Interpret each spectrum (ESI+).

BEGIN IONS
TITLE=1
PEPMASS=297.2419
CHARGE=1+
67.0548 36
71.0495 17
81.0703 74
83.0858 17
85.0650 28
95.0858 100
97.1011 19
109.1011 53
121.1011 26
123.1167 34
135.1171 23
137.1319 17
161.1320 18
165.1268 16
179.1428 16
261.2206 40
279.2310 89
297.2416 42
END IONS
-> Ion formula C18H33O3+; adduct and structure open. (p = 1.00). Eluted at 697 s.
Assigned peaks: m/z 67.0548 C5H7+; m/z 71.0495 C4H7O+; m/z 81.0703 C6H9+; m/z 83.0858 C6H11+; m/z 85.0650 C5H9O+; m/z 95.0858 C7H11+; m/z 97.1011 C7H13+; m/z 109.1011 C8H13+; m/z 121.1011 C9H13+; m/z 123.1167 C9H15+; m/z 135.1171 C10H15+; m/z 137.1319 C10H17+; m/z 161.1320 C12H17+; m/z 165.1268 C11H17O+; m/z 179.1428 C12H19O+; m/z 261.2206 C18H29O+ (2 H2O lost); m/z 279.2310 C18H31O2+ (H2O lost); m/z 297.2416 precursor

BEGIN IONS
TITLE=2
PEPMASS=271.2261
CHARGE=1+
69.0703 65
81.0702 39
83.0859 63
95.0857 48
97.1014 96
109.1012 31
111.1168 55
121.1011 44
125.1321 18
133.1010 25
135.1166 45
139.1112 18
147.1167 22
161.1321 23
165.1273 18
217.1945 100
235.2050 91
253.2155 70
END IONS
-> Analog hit: 16-hydroxypalmitic acid | O=C(O)CCCCCCCCCCCCCCCO | [M+H]+ | delta -2.0157 | -H2. That gives C16H30O3 ([M+H]+). Probably two fewer hydrogens (one more ring or double bond); the site is not known. The formula is firmer than the structure. Eluted at 640 s.
Assigned peaks: m/z 69.0703 C5H9+; m/z 81.0702 C6H9+; m/z 83.0859 C6H11+; m/z 95.0857 C7H11+; m/z 97.1014 C7H13+; m/z 109.1012 C8H13+; m/z 111.1168 C8H15+; m/z 121.1011 C9H13+; m/z 125.1321 C9H17+; m/z 133.1010 C10H13+; m/z 135.1166 C10H15+; m/z 139.1112 C9H15O+; m/z 147.1167 C11H15+; m/z 217.1945 C16H25+ (3 H2O lost); m/z 235.2050 C16H27O+ (2 H2O lost); m/z 253.2155 C16H29O2+ (H2O lost)

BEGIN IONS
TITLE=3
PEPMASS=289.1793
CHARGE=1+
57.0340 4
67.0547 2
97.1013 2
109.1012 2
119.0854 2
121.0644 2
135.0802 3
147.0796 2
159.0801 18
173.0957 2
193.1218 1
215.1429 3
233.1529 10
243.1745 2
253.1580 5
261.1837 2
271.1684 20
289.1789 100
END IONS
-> Ion formula C18H25O3+; adduct and structure open. (p = 1.00). Eluted at 734 s.
Assigned peaks: m/z 57.0340 C3H5O+; m/z 67.0547 C5H7+; m/z 97.1013 C7H13+; m/z 109.1012 C8H13+; m/z 119.0854 C9H11+; m/z 121.0644 C8H9O+; m/z 135.0802 C9H11O+; m/z 147.0796 C10H11O+; m/z 159.0801 C11H11O+; m/z 173.0957 C12H13O+; m/z 193.1218 C12H17O2+ (C6H8O lost); m/z 215.1429 C15H19O+ (C3H6O2 lost); m/z 233.1529 C15H21O2+ (C3H4O lost); m/z 243.1745 C17H23O+ (CH2O2 lost); m/z 253.1580 C18H21O+ (2 H2O lost); m/z 261.1837 C17H25O2+ (CO lost); m/z 271.1684 C18H23O2+ (H2O lost); m/z 289.1789 precursor

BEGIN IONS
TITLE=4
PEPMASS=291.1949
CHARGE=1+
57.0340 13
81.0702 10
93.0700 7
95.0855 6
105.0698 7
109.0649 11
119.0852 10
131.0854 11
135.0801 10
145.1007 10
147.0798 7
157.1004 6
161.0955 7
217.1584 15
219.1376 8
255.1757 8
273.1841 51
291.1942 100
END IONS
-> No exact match. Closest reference: FA 18:2;O3 ([M+H-2H2O]+ 293.2111), shifted by -2.0157 (-H2). That gives C18H27O3+. The formula is firmer than the structure. Eluted at 687 s.
Assigned peaks: m/z 81.0702 C6H9+; m/z 93.0700 C7H9+; m/z 95.0855 C7H11+; m/z 105.0698 C8H9+; m/z 109.0649 C7H9O+; m/z 119.0852 C9H11+; m/z 131.0854 C10H11+; m/z 135.0801 C9H11O+; m/z 145.1007 C11H13+; m/z 147.0798 C10H11O+; m/z 157.1004 C12H13+; m/z 161.0955 C11H13O+; m/z 273.1841 C18H25O2+ (H2O lost); m/z 291.1942 precursor

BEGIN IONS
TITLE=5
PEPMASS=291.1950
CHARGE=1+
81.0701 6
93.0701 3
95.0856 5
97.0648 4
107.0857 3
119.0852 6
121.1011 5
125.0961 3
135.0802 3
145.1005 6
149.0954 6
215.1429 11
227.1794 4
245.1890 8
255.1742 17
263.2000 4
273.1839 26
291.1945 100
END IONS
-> Ion formula C18H27O3+; adduct and structure open. (p = 1.00). Eluted at 789 s.
Assigned peaks: m/z 81.0701 C6H9+; m/z 93.0701 C7H9+; m/z 95.0856 C7H11+; m/z 97.0648 C6H9O+; m/z 107.0857 C8H11+; m/z 119.0852 C9H11+; m/z 121.1011 C9H13+; m/z 125.0961 C8H13O+; m/z 135.0802 C9H11O+; m/z 145.1005 C11H13+; m/z 149.0954 C10H13O+; m/z 215.1429 C15H19O+ (C3H8O2 lost); m/z 227.1794 C17H23+ (CH2O2 + H2O lost); m/z 245.1890 C17H25O+ (CH2O2 lost); m/z 255.1742 C18H23O+ (2 H2O lost); m/z 263.2000 C17H27O2+ (CO lost); m/z 273.1839 C18H25O2+ (H2O lost); m/z 291.1945 precursor

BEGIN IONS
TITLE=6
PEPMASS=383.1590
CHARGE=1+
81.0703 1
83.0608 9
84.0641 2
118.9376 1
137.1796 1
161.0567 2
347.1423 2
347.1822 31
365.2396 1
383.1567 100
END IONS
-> Not annotated. Eluted at 706 s.

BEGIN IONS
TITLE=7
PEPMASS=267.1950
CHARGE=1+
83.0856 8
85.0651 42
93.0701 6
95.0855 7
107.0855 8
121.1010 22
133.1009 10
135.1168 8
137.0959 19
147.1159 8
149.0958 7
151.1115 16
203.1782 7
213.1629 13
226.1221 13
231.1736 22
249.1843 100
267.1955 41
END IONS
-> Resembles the [M+H]+ spectrum of FA 18:2;O (m/z 297.2424); the precursor differs by -C2H6. Formula C16H26O3, [M+H]+. The formula is firmer than the structure. Eluted at 774 s.
Assigned peaks: m/z 83.0856 C6H11+; m/z 93.0701 C7H9+; m/z 95.0855 C7H11+; m/z 107.0855 C8H11+; m/z 121.1010 C9H13+; m/z 133.1009 C10H13+; m/z 135.1168 C10H15+; m/z 137.0959 C9H13O+; m/z 147.1159 C11H15+; m/z 149.0958 C10H13O+; m/z 151.1115 C10H15O+; m/z 203.1782 C15H23+ (CH2O2 + H2O lost); m/z 213.1629 C16H21+ (3 H2O lost); m/z 231.1736 C16H23O+ (2 H2O lost); m/z 249.1843 C16H25O2+ (H2O lost); m/z 267.1955 precursor

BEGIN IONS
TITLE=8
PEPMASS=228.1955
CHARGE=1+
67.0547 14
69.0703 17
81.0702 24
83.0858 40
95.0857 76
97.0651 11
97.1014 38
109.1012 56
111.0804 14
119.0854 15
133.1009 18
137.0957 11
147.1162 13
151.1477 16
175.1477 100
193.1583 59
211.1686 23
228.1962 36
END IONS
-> Ion formula C13H26NO2+; adduct and structure open. (p = 1.00). Eluted at 678 s.
Assigned peaks: m/z 67.0547 C5H7+; m/z 69.0703 C5H9+; m/z 81.0702 C6H9+; m/z 83.0858 C6H11+; m/z 95.0857 C7H11+; m/z 97.0651 C6H9O+; m/z 97.1014 C7H13+; m/z 109.1012 C8H13+; m/z 111.0804 C7H11O+; m/z 119.0854 C9H11+; m/z 133.1009 C10H13+ (C3H13NO2 lost); m/z 147.1162 C11H15+ (C2H11NO2 lost); m/z 151.1477 C11H19+ (C2H7NO2 lost); m/z 175.1477 C13H19+ (2 H2O + NH3 lost); m/z 193.1583 C13H21O+ (H2O + NH3 lost); m/z 211.1686 C13H23O2+ (NH3 lost); m/z 228.1962 precursor

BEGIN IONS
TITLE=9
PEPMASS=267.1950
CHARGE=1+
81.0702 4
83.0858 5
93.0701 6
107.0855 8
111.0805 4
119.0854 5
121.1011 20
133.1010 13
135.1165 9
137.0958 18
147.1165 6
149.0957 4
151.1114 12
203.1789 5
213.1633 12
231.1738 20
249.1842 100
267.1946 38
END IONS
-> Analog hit: FA 18:2;O | [M+H]+ | delta -30.0470 | -C2H6. That gives C16H26O3 ([M+H]+). The link is tentative. Eluted at 630 s.
Assigned peaks: m/z 81.0702 C6H9+; m/z 83.0858 C6H11+; m/z 93.0701 C7H9+; m/z 107.0855 C8H11+; m/z 111.0805 C7H11O+; m/z 119.0854 C9H11+; m/z 121.1011 C9H13+; m/z 133.1010 C10H13+; m/z 135.1165 C10H15+; m/z 137.0958 C9H13O+; m/z 147.1165 C11H15+; m/z 149.0957 C10H13O+; m/z 151.1114 C10H15O+; m/z 203.1789 C15H23+ (CH2O2 + H2O lost); m/z 213.1633 C16H21+ (3 H2O lost); m/z 231.1738 C16H23O+ (2 H2O lost); m/z 249.1842 C16H25O2+ (H2O lost); m/z 267.1946 precursor

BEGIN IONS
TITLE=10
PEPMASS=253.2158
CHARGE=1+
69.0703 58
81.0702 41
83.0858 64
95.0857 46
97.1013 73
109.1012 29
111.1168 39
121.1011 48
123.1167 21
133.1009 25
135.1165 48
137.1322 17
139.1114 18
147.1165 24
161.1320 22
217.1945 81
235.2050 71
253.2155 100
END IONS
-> Ion formula C16H29O2+; adduct and structure open. (p = 1.00). Eluted at 640 s.
Assigned peaks: m/z 69.0703 C5H9+; m/z 81.0702 C6H9+; m/z 83.0858 C6H11+; m/z 95.0857 C7H11+; m/z 97.1013 C7H13+; m/z 109.1012 C8H13+; m/z 111.1168 C8H15+; m/z 121.1011 C9H13+; m/z 123.1167 C9H15+; m/z 133.1009 C10H13+; m/z 135.1165 C10H15+; m/z 137.1322 C10H17+; m/z 139.1114 C9H15O+; m/z 217.1945 C16H25+ (2 H2O lost); m/z 235.2050 C16H27O+ (H2O lost); m/z 253.2155 precursor

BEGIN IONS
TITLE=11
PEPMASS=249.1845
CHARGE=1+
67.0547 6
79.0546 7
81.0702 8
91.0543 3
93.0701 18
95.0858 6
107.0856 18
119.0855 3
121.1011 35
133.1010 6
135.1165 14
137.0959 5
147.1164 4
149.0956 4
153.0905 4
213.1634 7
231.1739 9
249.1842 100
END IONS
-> Ion formula C16H25O2+; adduct and structure open. (p = 1.00) Possibly an in-source product of scan 9. Eluted at 629 s.
Assigned peaks: m/z 67.0547 C5H7+; m/z 79.0546 C6H7+; m/z 81.0702 C6H9+; m/z 91.0543 C7H7+; m/z 93.0701 C7H9+; m/z 95.0858 C7H11+; m/z 107.0856 C8H11+; m/z 119.0855 C9H11+; m/z 121.1011 C9H13+; m/z 133.1010 C10H13+; m/z 135.1165 C10H15+; m/z 137.0959 C9H13O+; m/z 147.1164 C11H15+; m/z 149.0956 C10H13O+; m/z 153.0905 C9H13O2+ (C7H12 lost); m/z 213.1634 C16H21+ (2 H2O lost); m/z 231.1739 C16H23O+ (H2O lost); m/z 249.1842 precursor

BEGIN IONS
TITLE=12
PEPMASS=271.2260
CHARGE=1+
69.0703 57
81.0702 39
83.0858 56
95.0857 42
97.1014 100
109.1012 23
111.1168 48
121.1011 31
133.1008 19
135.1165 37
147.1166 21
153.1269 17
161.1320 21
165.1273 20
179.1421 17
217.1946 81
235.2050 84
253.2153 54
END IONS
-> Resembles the [M+H]+ spectrum of 16-hydroxypalmitic acid (O=C(O)CCCCCCCCCCCCCCCO, m/z 273.2424); the precursor differs by -H2. That gives C16H30O3 ([M+H]+). Most simply two fewer hydrogens (one more ring or double bond), position undetermined. The scaffold is a hypothesis. Eluted at 794 s.
Assigned peaks: m/z 69.0703 C5H9+; m/z 81.0702 C6H9+; m/z 83.0858 C6H11+; m/z 95.0857 C7H11+; m/z 97.1014 C7H13+; m/z 109.1012 C8H13+; m/z 111.1168 C8H15+; m/z 121.1011 C9H13+; m/z 133.1008 C10H13+; m/z 135.1165 C10H15+; m/z 147.1166 C11H15+; m/z 153.1269 C10H17O+; m/z 217.1946 C16H25+ (3 H2O lost); m/z 235.2050 C16H27O+ (2 H2O lost); m/z 253.2153 C16H29O2+ (H2O lost)

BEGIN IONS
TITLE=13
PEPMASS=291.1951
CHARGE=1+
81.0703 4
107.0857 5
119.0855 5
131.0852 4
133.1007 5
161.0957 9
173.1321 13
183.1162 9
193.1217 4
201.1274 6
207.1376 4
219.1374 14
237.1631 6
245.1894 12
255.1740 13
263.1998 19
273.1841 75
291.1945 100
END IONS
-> Ion formula C18H27O3+; adduct and structure open. (p = 1.00). Eluted at 663 s.
Assigned peaks: m/z 81.0703 C6H9+; m/z 107.0857 C8H11+; m/z 119.0855 C9H11+; m/z 131.0852 C10H11+; m/z 133.1007 C10H13+; m/z 161.0957 C11H13O+; m/z 173.1321 C13H17+; m/z 193.1217 C12H17O2+ (C6H10O lost); m/z 201.1274 C14H17O+ (C4H10O2 lost); m/z 207.1376 C13H19O2+ (C5H8O lost); m/z 219.1374 C14H19O2+ (C4H8O lost); m/z 237.1631 C18H21+ (3 H2O lost); m/z 245.1894 C17H25O+ (CH2O2 lost); m/z 255.1740 C18H23O+ (2 H2O lost); m/z 263.1998 C17H27O2+ (CO lost); m/z 273.1841 C18H25O2+ (H2O lost); m/z 291.1945 precursor
Ranked candidates for C18H28O4 [M+H-H2O]+: CCC(=O)C=CC1CCC(O)C1CC=CCCCCC(=O)O (0.08); something else (0.92)

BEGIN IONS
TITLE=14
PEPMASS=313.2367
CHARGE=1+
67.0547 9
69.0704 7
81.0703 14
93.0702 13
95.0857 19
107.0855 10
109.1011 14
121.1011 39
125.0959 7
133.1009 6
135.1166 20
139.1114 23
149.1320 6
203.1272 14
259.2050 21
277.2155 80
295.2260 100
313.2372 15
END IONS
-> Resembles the [M+H-H2O]+ spectrum of FA 18:2;O3 (m/z 311.2217); the precursor differs by +H2. That gives C18H33O4+. Probably two more hydrogens (a reduced form); the site is not known. The scaffold is a hypothesis. Eluted at 720 s.
Assigned peaks: m/z 67.0547 C5H7+; m/z 69.0704 C5H9+; m/z 81.0703 C6H9+; m/z 93.0702 C7H9+; m/z 95.0857 C7H11+; m/z 107.0855 C8H11+; m/z 109.1011 C8H13+; m/z 121.1011 C9H13+; m/z 125.0959 C8H13O+; m/z 133.1009 C10H13+; m/z 135.1166 C10H15+; m/z 139.1114 C9H15O+; m/z 149.1320 C11H17+; m/z 259.2050 C18H27O+ (3 H2O lost); m/z 277.2155 C18H29O2+ (2 H2O lost); m/z 295.2260 C18H31O3+ (H2O lost); m/z 313.2372 precursor

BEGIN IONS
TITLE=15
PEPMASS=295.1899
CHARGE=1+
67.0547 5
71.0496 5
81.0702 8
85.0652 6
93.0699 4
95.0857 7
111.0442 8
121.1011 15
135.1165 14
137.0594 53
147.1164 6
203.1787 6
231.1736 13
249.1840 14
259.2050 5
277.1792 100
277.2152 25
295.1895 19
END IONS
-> C17H27O4+; most likely C17H26O4 as [M+H]+. No structure assigned. (p = 0.82). Eluted at 716 s.
Assigned peaks: m/z 67.0547 C5H7+; m/z 71.0496 C4H7O+; m/z 81.0702 C6H9+; m/z 85.0652 C5H9O+; m/z 93.0699 C7H9+; m/z 95.0857 C7H11+; m/z 111.0442 C6H7O2+; m/z 121.1011 C9H13+; m/z 135.1165 C10H15+; m/z 137.0594 C8H9O2+; m/z 147.1164 C11H15+; m/z 203.1787 C15H23+ (C2H4O4 lost); m/z 231.1736 C16H23O+ (CH2O2 + H2O lost); m/z 249.1840 C16H25O2+ (CH2O2 lost); m/z 277.1792 C17H25O3+ (H2O lost); m/z 295.1895 precursor

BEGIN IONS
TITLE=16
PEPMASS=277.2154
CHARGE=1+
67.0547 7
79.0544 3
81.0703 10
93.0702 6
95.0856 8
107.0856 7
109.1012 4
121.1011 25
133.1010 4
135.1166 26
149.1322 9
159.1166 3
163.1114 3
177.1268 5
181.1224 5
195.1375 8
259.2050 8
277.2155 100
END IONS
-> Ion formula C18H29O2+; adduct and structure open. (p = 1.00). Eluted at 671 s.
Assigned peaks: m/z 67.0547 C5H7+; m/z 79.0544 C6H7+; m/z 81.0703 C6H9+; m/z 93.0702 C7H9+; m/z 95.0856 C7H11+; m/z 107.0856 C8H11+; m/z 109.1012 C8H13+; m/z 121.1011 C9H13+; m/z 133.1010 C10H13+; m/z 135.1166 C10H15+; m/z 149.1322 C11H17+; m/z 159.1166 C12H15+; m/z 163.1114 C11H15O+; m/z 177.1268 C12H17O+; m/z 181.1224 C11H17O2+ (C7H12 lost); m/z 195.1375 C12H19O2+ (C6H10 lost); m/z 259.2050 C18H27O+ (H2O lost); m/z 277.2155 precursor

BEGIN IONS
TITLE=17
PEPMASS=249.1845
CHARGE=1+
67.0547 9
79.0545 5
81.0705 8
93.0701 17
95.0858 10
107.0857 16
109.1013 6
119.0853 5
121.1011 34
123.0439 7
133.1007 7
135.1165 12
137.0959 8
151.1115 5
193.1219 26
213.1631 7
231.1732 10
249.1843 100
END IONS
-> Ion formula C16H25O2+; adduct and structure open. (p = 1.00). Eluted at 732 s.
Assigned peaks: m/z 67.0547 C5H7+; m/z 79.0545 C6H7+; m/z 81.0705 C6H9+; m/z 93.0701 C7H9+; m/z 95.0858 C7H11+; m/z 107.0857 C8H11+; m/z 109.1013 C8H13+; m/z 119.0853 C9H11+; m/z 121.1011 C9H13+; m/z 123.0439 C7H7O2+; m/z 133.1007 C10H13+; m/z 135.1165 C10H15+; m/z 137.0959 C9H13O+; m/z 151.1115 C10H15O+ (C6H10O lost); m/z 193.1219 C12H17O2+ (C4H8 lost); m/z 213.1631 C16H21+ (2 H2O lost); m/z 231.1732 C16H23O+ (H2O lost); m/z 249.1843 precursor

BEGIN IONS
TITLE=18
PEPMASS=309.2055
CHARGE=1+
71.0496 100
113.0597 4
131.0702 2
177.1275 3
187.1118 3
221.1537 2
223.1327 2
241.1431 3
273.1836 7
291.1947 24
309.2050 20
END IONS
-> Ion formula C18H29O4+; adduct and structure open. (p = 0.99). Eluted at 759 s.
Assigned peaks: m/z 71.0496 C4H7O+; m/z 273.1836 C18H25O2+ (2 H2O lost); m/z 291.1947 C18H27O3+ (H2O lost); m/z 309.2050 precursor

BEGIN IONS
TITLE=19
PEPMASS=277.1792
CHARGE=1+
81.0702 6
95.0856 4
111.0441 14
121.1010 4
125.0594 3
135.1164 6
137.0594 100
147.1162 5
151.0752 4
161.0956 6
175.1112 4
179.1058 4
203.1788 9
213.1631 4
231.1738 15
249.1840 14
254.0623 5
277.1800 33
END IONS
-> Ion formula C17H25O3+; adduct and structure open. (p = 1.00). Eluted at 831 s.
Assigned peaks: m/z 81.0702 C6H9+; m/z 111.0441 C6H7O2+; m/z 135.1164 C10H15+; m/z 137.0594 C8H9O2+; m/z 147.1162 C11H15+; m/z 161.0956 C11H13O+; m/z 175.1112 C12H15O+; m/z 203.1788 C15H23+ (C2H2O3 lost); m/z 231.1738 C16H23O+ (CH2O2 lost); m/z 249.1840 C16H25O2+ (CO lost); m/z 277.1800 precursor

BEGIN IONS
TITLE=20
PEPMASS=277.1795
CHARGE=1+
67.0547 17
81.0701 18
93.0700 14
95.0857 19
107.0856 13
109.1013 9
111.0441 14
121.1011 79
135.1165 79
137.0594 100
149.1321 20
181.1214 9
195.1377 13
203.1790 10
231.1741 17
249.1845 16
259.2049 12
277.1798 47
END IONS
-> Ion formula C17H25O3+; adduct and structure open. (p = 1.00). Eluted at 716 s.
Assigned peaks: m/z 67.0547 C5H7+; m/z 81.0701 C6H9+; m/z 93.0700 C7H9+; m/z 95.0857 C7H11+; m/z 107.0856 C8H11+; m/z 109.1013 C8H13+; m/z 111.0441 C6H7O2+; m/z 121.1011 C9H13+; m/z 135.1165 C10H15+; m/z 137.0594 C8H9O2+; m/z 149.1321 C11H17+; m/z 181.1214 C11H17O2+ (C6H8O lost); m/z 195.1377 C12H19O2+ (C5H6O lost); m/z 203.1790 C15H23+ (C2H2O3 lost); m/z 231.1741 C16H23O+ (CH2O2 lost); m/z 249.1845 C16H25O2+ (CO lost); m/z 277.1798 precursor

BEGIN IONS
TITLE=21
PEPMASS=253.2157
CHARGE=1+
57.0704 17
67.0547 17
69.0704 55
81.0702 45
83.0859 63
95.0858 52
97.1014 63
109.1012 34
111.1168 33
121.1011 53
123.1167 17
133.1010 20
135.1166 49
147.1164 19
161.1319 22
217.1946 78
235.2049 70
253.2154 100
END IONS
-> Ion formula C16H29O2+; adduct and structure open. (p = 1.00). Eluted at 750 s.
Assigned peaks: m/z 57.0704 C4H9+; m/z 67.0547 C5H7+; m/z 69.0704 C5H9+; m/z 81.0702 C6H9+; m/z 83.0859 C6H11+; m/z 95.0858 C7H11+; m/z 97.1014 C7H13+; m/z 109.1012 C8H13+; m/z 111.1168 C8H15+; m/z 121.1011 C9H13+; m/z 123.1167 C9H15+; m/z 133.1010 C10H13+; m/z 135.1166 C10H15+; m/z 217.1946 C16H25+ (2 H2O lost); m/z 235.2049 C16H27O+ (H2O lost); m/z 253.2154 precursor

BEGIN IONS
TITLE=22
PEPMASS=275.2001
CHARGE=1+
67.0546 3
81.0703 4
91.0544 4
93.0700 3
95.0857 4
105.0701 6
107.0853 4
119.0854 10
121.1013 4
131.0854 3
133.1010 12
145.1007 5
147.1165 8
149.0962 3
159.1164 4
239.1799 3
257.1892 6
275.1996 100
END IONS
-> Ion formula C18H27O2+; adduct and structure open. (p = 1.00). Eluted at 652 s.
Assigned peaks: m/z 67.0546 C5H7+; m/z 81.0703 C6H9+; m/z 91.0544 C7H7+; m/z 93.0700 C7H9+; m/z 95.0857 C7H11+; m/z 105.0701 C8H9+; m/z 107.0853 C8H11+; m/z 119.0854 C9H11+; m/z 121.1013 C9H13+; m/z 131.0854 C10H11+; m/z 133.1010 C10H13+; m/z 145.1007 C11H13+; m/z 147.1165 C11H15+; m/z 149.0962 C10H13O+; m/z 159.1164 C12H15+; m/z 239.1799 C18H23+ (2 H2O lost); m/z 257.1892 C18H25O+ (H2O lost); m/z 275.1996 precursor

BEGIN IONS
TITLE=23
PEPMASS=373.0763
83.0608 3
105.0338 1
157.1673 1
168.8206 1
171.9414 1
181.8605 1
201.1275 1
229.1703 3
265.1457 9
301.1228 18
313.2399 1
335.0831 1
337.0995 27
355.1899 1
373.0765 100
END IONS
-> No confident match or formula. Eluted at 712 s.

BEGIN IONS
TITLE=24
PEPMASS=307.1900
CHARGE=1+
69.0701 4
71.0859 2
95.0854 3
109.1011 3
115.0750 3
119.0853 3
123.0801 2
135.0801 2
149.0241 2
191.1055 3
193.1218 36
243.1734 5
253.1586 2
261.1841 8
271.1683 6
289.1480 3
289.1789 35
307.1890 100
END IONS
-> Ion formula C18H27O4+; adduct and structure open. (p = 0.99). Eluted at 659 s.
Assigned peaks: m/z 69.0701 C5H9+; m/z 71.0859 C5H11+; m/z 95.0854 C7H11+; m/z 109.1011 C8H13+; m/z 115.0750 C6H11O2+; m/z 119.0853 C9H11+; m/z 123.0801 C8H11O+; m/z 135.0801 C9H11O+; m/z 149.0241 C8H5O3+; m/z 191.1055 C12H15O2+; m/z 193.1218 C12H17O2+; m/z 243.1734 C17H23O+ (CH2O2 + H2O lost); m/z 253.1586 C18H21O+ (3 H2O lost); m/z 261.1841 C17H25O2+ (CH2O2 lost); m/z 271.1683 C18H23O2+ (2 H2O lost); m/z 289.1789 C18H25O3+ (H2O lost); m/z 307.1890 precursor

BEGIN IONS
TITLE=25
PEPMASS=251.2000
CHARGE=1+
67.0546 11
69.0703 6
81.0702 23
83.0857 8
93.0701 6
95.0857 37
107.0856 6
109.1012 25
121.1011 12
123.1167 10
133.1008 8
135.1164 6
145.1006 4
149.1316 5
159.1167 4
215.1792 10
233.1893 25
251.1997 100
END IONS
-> Ion formula C16H27O2+; adduct and structure open. Likely class: Fatty Acyls. (p = 1.00). Eluted at 667 s.
Assigned peaks: m/z 67.0546 C5H7+; m/z 69.0703 C5H9+; m/z 81.0702 C6H9+; m/z 83.0857 C6H11+; m/z 93.0701 C7H9+; m/z 95.0857 C7H11+; m/z 107.0856 C8H11+; m/z 109.1012 C8H13+; m/z 121.1011 C9H13+; m/z 123.1167 C9H15+; m/z 133.1008 C10H13+; m/z 135.1164 C10H15+; m/z 149.1316 C11H17+; m/z 215.1792 C16H23+ (2 H2O lost); m/z 233.1893 C16H25O+ (H2O lost); m/z 251.1997 precursor

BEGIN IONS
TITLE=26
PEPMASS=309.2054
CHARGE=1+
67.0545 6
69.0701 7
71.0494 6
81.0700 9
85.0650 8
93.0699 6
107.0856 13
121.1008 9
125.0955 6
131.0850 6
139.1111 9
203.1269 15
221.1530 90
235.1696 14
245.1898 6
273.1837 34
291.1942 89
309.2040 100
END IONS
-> Ion formula C18H29O4+; adduct and structure open. (p = 0.99). Eluted at 682 s.
Assigned peaks: m/z 67.0545 C5H7+; m/z 69.0701 C5H9+; m/z 71.0494 C4H7O+; m/z 81.0700 C6H9+; m/z 85.0650 C5H9O+; m/z 93.0699 C7H9+; m/z 107.0856 C8H11+; m/z 121.1008 C9H13+; m/z 125.0955 C8H13O+; m/z 131.0850 C10H11+; m/z 139.1111 C9H15O+; m/z 203.1269 C10H19O4+; m/z 221.1530 C14H21O2+ (C4H8O2 lost); m/z 235.1696 C15H23O2+ (C3H6O2 lost); m/z 245.1898 C17H25O+ (CH2O2 + H2O lost); m/z 273.1837 C18H25O2+ (2 H2O lost); m/z 291.1942 C18H27O3+ (H2O lost); m/z 309.2040 precursor

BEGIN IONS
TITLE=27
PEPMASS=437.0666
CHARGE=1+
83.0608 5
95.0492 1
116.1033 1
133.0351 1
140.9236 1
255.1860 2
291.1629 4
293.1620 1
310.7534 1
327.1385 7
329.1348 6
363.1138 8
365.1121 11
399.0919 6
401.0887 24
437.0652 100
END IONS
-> Not annotated. Eluted at 783 s.

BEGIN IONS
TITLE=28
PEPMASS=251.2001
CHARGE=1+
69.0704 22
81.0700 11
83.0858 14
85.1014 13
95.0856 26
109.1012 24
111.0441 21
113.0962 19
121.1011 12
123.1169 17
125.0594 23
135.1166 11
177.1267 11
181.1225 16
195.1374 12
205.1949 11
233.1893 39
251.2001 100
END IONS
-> Ion formula C16H27O2+; adduct and structure open. (p = 1.00). Eluted at 803 s.
Assigned peaks: m/z 69.0704 C5H9+; m/z 81.0700 C6H9+; m/z 83.0858 C6H11+; m/z 85.1014 C6H13+; m/z 95.0856 C7H11+; m/z 109.1012 C8H13+; m/z 111.0441 C6H7O2+; m/z 113.0962 C7H13O+; m/z 121.1011 C9H13+; m/z 123.1169 C9H15+; m/z 125.0594 C7H9O2+; m/z 135.1166 C10H15+; m/z 177.1267 C12H17O+ (C4H10O lost); m/z 181.1225 C11H17O2+ (C5H10 lost); m/z 195.1374 C12H19O2+ (C4H8 lost); m/z 205.1949 C15H25+ (CH2O2 lost); m/z 233.1893 C16H25O+ (H2O lost); m/z 251.2001 precursor

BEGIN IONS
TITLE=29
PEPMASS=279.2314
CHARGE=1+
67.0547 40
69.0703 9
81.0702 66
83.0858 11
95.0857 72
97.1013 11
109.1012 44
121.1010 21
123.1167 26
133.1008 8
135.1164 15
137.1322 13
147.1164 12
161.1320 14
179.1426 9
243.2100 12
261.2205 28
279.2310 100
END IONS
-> Ion formula C18H31O2+; adduct and structure open. Likely class: Fatty Acyls. (p = 1.00). Eluted at 696 s.
Assigned peaks: m/z 67.0547 C5H7+; m/z 69.0703 C5H9+; m/z 81.0702 C6H9+; m/z 83.0858 C6H11+; m/z 95.0857 C7H11+; m/z 97.1013 C7H13+; m/z 109.1012 C8H13+; m/z 121.1010 C9H13+; m/z 123.1167 C9H15+; m/z 133.1008 C10H13+; m/z 135.1164 C10H15+; m/z 137.1322 C10H17+; m/z 147.1164 C11H15+; m/z 161.1320 C12H17+; m/z 179.1426 C12H19O+; m/z 243.2100 C18H27+ (2 H2O lost); m/z 261.2205 C18H29O+ (H2O lost); m/z 279.2310 precursor

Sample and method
Sample origin: Solanum caavurana
Instrument: Q Exactive Plus
Preparation in this study: Herbarium plant material extracted; LC-MS/MS on Q Exactive Plus in positive mode.
Study design: Herbarium leaf specimens from 15 Solanum species were profiled by untargeted LC-MS/MS. The design is a survey of species chemistry, with no treatment groups.
Method: positive mode, Q Exactive Plus
Material: herbarium plant specimen
Project: RFA Herbarium Solanum samples 2018
